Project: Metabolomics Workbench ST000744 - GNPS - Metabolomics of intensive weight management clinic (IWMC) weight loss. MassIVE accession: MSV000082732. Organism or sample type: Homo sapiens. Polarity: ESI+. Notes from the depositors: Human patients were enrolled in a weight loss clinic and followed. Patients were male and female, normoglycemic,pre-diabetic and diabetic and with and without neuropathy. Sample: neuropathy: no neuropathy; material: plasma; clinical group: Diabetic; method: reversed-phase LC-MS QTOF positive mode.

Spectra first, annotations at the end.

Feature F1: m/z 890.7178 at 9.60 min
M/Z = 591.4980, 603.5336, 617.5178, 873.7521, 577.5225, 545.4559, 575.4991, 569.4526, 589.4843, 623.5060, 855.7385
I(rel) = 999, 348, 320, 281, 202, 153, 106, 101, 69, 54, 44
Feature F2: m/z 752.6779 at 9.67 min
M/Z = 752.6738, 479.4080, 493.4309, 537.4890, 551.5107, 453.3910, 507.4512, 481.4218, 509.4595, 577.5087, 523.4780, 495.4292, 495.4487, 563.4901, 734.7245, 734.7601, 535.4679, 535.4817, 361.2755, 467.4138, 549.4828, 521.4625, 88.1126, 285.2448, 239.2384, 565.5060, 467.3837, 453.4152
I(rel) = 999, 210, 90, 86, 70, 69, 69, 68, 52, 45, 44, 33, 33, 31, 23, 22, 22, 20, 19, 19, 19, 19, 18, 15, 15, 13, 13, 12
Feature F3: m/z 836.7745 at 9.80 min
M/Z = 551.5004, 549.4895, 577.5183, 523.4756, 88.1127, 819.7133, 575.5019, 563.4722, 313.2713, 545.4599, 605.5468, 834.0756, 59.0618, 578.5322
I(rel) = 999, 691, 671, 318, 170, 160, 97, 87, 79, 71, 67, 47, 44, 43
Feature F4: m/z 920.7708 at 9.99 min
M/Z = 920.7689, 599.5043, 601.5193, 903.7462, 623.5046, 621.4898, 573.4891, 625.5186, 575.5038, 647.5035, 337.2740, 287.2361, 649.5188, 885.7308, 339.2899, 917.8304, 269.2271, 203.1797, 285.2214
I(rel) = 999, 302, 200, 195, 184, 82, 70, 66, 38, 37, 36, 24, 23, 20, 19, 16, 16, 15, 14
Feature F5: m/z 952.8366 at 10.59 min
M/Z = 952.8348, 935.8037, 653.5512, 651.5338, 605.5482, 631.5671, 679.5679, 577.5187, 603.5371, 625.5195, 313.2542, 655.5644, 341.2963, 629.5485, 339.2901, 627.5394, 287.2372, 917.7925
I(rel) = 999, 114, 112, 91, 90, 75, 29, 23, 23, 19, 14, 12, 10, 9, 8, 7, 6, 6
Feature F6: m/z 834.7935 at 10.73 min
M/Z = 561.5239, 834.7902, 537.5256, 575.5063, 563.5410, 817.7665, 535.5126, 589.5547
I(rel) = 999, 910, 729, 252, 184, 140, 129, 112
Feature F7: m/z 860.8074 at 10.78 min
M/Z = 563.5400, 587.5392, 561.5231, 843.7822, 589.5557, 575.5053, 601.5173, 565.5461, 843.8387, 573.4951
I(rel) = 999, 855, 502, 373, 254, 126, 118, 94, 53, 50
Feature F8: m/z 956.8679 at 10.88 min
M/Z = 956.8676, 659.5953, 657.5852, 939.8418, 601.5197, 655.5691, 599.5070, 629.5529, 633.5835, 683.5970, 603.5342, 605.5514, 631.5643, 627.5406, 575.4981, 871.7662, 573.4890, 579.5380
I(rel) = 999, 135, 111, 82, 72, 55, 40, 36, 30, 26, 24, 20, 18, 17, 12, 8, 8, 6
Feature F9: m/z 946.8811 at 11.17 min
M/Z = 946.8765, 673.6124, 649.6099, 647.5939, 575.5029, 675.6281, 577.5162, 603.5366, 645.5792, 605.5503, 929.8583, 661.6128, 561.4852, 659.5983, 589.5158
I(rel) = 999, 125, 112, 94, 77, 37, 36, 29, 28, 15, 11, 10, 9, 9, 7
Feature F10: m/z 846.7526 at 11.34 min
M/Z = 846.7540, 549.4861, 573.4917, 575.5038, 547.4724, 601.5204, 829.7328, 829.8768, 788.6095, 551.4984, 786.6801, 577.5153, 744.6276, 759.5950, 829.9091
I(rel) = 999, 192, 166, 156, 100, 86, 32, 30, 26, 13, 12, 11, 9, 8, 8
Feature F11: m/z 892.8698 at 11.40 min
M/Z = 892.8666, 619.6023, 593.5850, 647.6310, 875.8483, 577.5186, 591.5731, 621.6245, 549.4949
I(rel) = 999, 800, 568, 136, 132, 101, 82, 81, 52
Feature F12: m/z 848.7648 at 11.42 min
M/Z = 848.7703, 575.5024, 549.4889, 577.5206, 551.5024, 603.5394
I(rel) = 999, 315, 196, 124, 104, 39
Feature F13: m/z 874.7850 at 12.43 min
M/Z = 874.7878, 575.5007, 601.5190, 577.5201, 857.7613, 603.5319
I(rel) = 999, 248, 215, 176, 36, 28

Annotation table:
F1 (890.7178): Composition C57H96NO6+; not identified further. Estimated probability 0.99.
Peak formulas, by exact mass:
- m/z 623.5060 C41H67O4+
- m/z 617.5178 C42H67NO2+•
- m/z 603.5336 C39H71O4+
- m/z 591.4980 C37H67O5+
- m/z 577.5225 C40H67NO+•
- m/z 575.4991 C37H67O4+
- m/z 569.4526 C37H61O4+
- m/z 545.4559 C35H61O4+
F2 (752.6779): Composition C46H90NO6+; not identified further. Class: Glycerolipids.
Peak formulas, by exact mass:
- m/z 752.6738 precursor
- m/z 577.5087 C36H67NO4+•
- m/z 563.4901 C35H65NO4+•
- m/z 549.4828 C35H65O4+
- m/z 537.4890 C34H65O4+
- m/z 535.4679 C34H63O4+
- m/z 481.4218 C30H57O4+
- m/z 479.4080 C30H55O4+
- m/z 453.3910 C28H53O4+
F3 (836.7745): Composition C52H102NO6+; not identified further.
Peak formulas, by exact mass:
- m/z 605.5468 C39H73O4+
- m/z 577.5183 C37H69O4+
- m/z 551.5004 C35H67O4+
- m/z 549.4895 C35H65O4+
- m/z 313.2713 C19H37O3+
F4 (920.7708): Composition C59H102NO6+; not identified further. Estimated probability 1.00.
Peak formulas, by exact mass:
- m/z 920.7689 precursor
- m/z 903.7462 C59H99O6+ loss of NH3
- m/z 885.7308 C59H97O5+ loss of H2O + NH3
- m/z 649.5188 C43H69O4+
- m/z 647.5035 C43H67O4+
- m/z 625.5186 C41H69O4+
- m/z 623.5046 C41H67O4+
- m/z 621.4898 C41H65O4+
- m/z 601.5193 C39H69O4+
- m/z 575.5038 C37H67O4+
- m/z 339.2899 C21H39O3+
- m/z 337.2740 C21H37O3+
- m/z 287.2361 C20H31O+
- m/z 285.2214 C20H29O+
- m/z 269.2271 C20H29+
- m/z 203.1797 C15H23+
F5 (952.8366): Composition C61H110NO6+; not identified further.
Peak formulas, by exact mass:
- m/z 952.8348 precursor
- m/z 935.8037 C61H107O6+ loss of NH3
- m/z 917.7925 C61H105O5+ loss of H2O + NH3
- m/z 679.5679 C45H75O4+
- m/z 655.5644 C43H75O4+
- m/z 653.5512 C43H73O4+
- m/z 651.5338 C43H71O4+
- m/z 629.5485 C41H73O4+
- m/z 625.5195 C41H69O4+
- m/z 605.5482 C39H73O4+
- m/z 577.5187 C37H69O4+
- m/z 339.2901 C21H39O3+
- m/z 287.2372 C20H31O+
F6 (834.7935): Ion C53H104NO5+, likely [M+NH4]+ of C53H100O5; structure open.
Peak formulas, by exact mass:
- m/z 834.7902 precursor
- m/z 817.7665 C53H101O5+ loss of NH3
- m/z 589.5547 C39H73O3+
- m/z 563.5410 C37H71O3+
- m/z 561.5239 C37H69O3+
- m/z 537.5256 C35H69O3+
F7 (860.8074): Tentative: TG O-52:3 (C55H102O5, [M+NH4]+).
Peak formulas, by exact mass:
- m/z 587.5392 C39H71O3+
- m/z 575.5053 C37H67O4+
- m/z 563.5400 C37H71O3+
- m/z 561.5231 C37H69O3+
F8 (956.8679): Composition C61H114NO6+; not identified further. Class: Glycerolipids.
Peak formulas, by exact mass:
- m/z 956.8676 precursor
- m/z 683.5970 C45H79O4+
- m/z 659.5953 C43H79O4+
- m/z 633.5835 C41H77O4+
- m/z 631.5643 C41H75O4+
- m/z 629.5529 C41H73O4+
- m/z 605.5514 C39H73O4+
- m/z 603.5342 C39H71O4+
- m/z 601.5197 C39H69O4+
- m/z 575.4981 C37H67O4+
- m/z 573.4890 C37H65O4+
F9 (946.8811): Level 3: TG 57:2 | C60H112O6 | [M+NH4]+.
Peak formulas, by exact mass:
- m/z 946.8765 precursor
- m/z 675.6281 C44H83O4+
- m/z 673.6124 C44H81O4+
- m/z 661.6128 C43H81O4+
- m/z 659.5983 C43H79O4+
- m/z 649.6099 C42H81O4+
- m/z 647.5939 C42H79O4+
- m/z 645.5792 C42H77O4+
- m/z 605.5503 C39H73O4+
- m/z 603.5366 C39H71O4+
- m/z 589.5158 C38H69O4+
- m/z 577.5162 C37H69O4+
- m/z 575.5029 C37H67O4+
- m/z 561.4852 C36H65O4+
F10 (846.7526): Composition C53H100NO6+; not identified further. Class: Glycerolipids.
Peak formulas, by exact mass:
- m/z 846.7540 precursor
- m/z 601.5204 C39H69O4+
- m/z 577.5153 C37H69O4+
- m/z 575.5038 C37H67O4+
- m/z 551.4984 C35H67O4+
- m/z 549.4861 C35H65O4+
- m/z 547.4724 C35H63O4+
F11 (892.8698): Ion formula probably C57H114NO5+.
Peak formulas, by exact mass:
- m/z 892.8666 precursor
- m/z 647.6310 C43H83O3+
- m/z 619.6023 C41H79O3+
- m/z 593.5850 C39H77O3+
- m/z 591.5731 C39H75O3+
F12 (848.7648): Ion formula probably C53H102NO6+.
Peak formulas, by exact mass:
- m/z 848.7703 precursor
- m/z 577.5206 C37H69O4+
- m/z 575.5024 C37H67O4+
- m/z 551.5024 C35H67O4+
- m/z 549.4889 C35H65O4+
F13 (874.7850): Level 3: TG 52:3 | C55H100O6 | [M+NH4]+.
Peak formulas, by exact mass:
- m/z 874.7878 precursor
- m/z 857.7613 C55H101O6+ loss of NH3
- m/z 603.5319 C39H71O4+
- m/z 601.5190 C39H69O4+
- m/z 577.5201 C37H69O4+
- m/z 575.5007 C37H67O4+
